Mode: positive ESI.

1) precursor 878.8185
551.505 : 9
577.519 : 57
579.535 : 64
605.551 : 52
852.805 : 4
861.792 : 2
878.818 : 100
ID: triacylglycerol; TG 52:1; C55H104O6; [M+NH4]+. Retention 10.7 min.
Assigned peaks: m/z 551.505 C35H67O4+; m/z 577.519 C37H69O4+; m/z 579.535 C37H71O4+; m/z 605.551 C39H73O4+; m/z 852.805 C53H106NO6+ loss of C2H2; m/z 878.818 precursor

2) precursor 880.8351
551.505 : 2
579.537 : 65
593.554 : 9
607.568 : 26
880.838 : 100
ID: Ion C55H110NO6+, likely [M+NH4]+ of C55H106O6; structure open. Likely class: Glycerolipids. Retention 11.0 min.
Assigned peaks: m/z 579.537 C37H71O4+; m/z 593.554 C38H73O4+; m/z 607.568 C39H75O4+; m/z 880.838 precursor

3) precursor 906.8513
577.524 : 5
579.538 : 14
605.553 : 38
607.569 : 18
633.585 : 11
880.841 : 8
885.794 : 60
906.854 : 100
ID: Level 3: TG 54:1 | C57H108O6 | [M+NH4]+. Retention 11.0 min.
Assigned peaks: m/z 579.538 C37H71O4+; m/z 605.553 C39H73O4+; m/z 607.569 C39H75O4+; m/z 633.585 C41H77O4+; m/z 906.854 precursor

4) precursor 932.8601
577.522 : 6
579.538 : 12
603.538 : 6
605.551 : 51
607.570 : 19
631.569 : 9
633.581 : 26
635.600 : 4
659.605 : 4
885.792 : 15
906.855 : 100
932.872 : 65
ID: [M+NH4]+ of TG 56:2, C59H110O6 (rule-based lipid annotation). Sum composition; the individual chains are not resolved. Retention 11.0 min.
Assigned peaks: m/z 577.522 C37H69O4+; m/z 579.538 C37H71O4+; m/z 603.538 C39H71O4+; m/z 605.551 C39H73O4+; m/z 631.569 C41H75O4+; m/z 633.581 C41H77O4+; m/z 932.872 precursor

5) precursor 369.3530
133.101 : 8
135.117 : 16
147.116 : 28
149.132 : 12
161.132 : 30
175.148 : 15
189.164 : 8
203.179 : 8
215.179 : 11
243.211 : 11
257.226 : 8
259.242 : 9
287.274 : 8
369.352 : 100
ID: The ion is C27H45+. Likely class: Steroids and steroid derivatives. Retention 11.1 min.
Assigned peaks: m/z 133.101 C10H13+; m/z 135.117 C10H15+; m/z 147.116 C11H15+; m/z 149.132 C11H17+; m/z 161.132 C12H17+; m/z 175.148 C13H19+; m/z 189.164 C14H21+; m/z 203.179 C15H23+; m/z 215.179 C16H23+; m/z 243.211 C18H27+; m/z 257.226 C19H29+; m/z 259.242 C19H31+; m/z 287.274 C21H35+ loss of C6H10; m/z 369.352 precursor

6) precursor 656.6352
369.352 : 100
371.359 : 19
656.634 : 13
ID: cholesteryl ester; CE 17:0; C44H78O2; [M+NH4]+. Branching and the place of the chain on the backbone are not determined. Retention 11.1 min.
Assigned peaks: m/z 369.352 C27H45+; m/z 656.634 precursor

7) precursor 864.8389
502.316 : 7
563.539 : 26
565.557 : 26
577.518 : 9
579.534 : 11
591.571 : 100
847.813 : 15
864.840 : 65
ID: Tentative composition C55H110NO5+. Retention 11.1 min.
Assigned peaks: m/z 563.539 C37H71O3+; m/z 565.557 C37H73O3+; m/z 579.534 C37H71O4+; m/z 591.571 C39H75O3+; m/z 847.813 C55H107O5+ loss of NH3; m/z 864.840 precursor

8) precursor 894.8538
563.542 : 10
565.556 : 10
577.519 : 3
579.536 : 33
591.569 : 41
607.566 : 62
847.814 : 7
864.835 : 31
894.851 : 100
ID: The ion is C56H112NO6+. Likely class: Glycerolipids. Retention 11.1 min.
Assigned peaks: m/z 563.542 C37H71O3+; m/z 565.556 C37H73O3+; m/z 579.536 C37H71O4+; m/z 591.569 C39H75O3+; m/z 607.566 C39H75O4+; m/z 847.814 C55H107O5+ loss of CH5NO; m/z 864.835 C55H110NO5+ loss of CH2O; m/z 894.851 precursor

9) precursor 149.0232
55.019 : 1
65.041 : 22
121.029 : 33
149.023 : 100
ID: The ion is C8H5O3+. Retention 16.4 min.
Assigned peaks: m/z 121.029 C7H5O2+ loss of CO; m/z 149.023 precursor

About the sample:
Organism or sample type: Mus musculus
Run details: time: 1 year old; material: retinal tissue; genotype: Abca1/Abcg1 double knockout, cone specific
Project: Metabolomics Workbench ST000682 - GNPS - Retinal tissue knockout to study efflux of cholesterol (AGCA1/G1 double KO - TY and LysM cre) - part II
Keywords: Metabolomics Workbench, ST000682, MS analysis
